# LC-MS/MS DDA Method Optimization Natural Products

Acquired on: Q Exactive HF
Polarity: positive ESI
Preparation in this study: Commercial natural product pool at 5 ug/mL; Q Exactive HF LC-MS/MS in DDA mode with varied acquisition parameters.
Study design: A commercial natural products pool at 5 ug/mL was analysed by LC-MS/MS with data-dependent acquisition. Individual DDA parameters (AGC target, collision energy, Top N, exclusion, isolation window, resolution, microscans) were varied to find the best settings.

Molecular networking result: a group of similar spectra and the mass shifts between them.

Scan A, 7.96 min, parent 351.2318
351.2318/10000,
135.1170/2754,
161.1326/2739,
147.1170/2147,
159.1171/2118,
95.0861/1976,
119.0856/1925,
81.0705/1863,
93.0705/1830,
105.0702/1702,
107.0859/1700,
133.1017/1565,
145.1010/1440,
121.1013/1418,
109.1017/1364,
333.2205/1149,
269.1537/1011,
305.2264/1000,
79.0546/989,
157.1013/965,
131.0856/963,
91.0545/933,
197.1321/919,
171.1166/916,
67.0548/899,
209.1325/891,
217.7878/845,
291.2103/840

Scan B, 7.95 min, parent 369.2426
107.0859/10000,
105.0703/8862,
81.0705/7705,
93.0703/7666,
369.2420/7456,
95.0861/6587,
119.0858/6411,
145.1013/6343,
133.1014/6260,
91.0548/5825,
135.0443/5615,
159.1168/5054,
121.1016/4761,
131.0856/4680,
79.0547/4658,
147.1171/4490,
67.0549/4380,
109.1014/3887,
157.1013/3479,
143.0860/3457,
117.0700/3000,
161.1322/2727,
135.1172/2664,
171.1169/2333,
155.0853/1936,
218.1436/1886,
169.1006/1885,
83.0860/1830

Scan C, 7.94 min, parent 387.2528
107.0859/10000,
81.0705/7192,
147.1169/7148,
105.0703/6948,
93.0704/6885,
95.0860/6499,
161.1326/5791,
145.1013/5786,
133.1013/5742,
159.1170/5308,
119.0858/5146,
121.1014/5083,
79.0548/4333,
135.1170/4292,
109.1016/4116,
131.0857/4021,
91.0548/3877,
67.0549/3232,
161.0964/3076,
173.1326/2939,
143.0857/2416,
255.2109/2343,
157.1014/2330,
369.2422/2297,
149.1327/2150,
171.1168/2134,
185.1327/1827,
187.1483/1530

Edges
C - B: 18.0102 (+H2O)
C - A: 36.0210 (+H4O2)

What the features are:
C: Putatively Bufalin (C24H34O4, [M+H]+): c1(=O)ccc(C2CCC3(O)C4CCC5CC(O)CCC5(C)C4CCC23C)co1
B: Ion formula C24H33O3+; adduct and structure open. May be an in-source fragment of C.
A: Ion formula C24H31O2+; adduct and structure open.
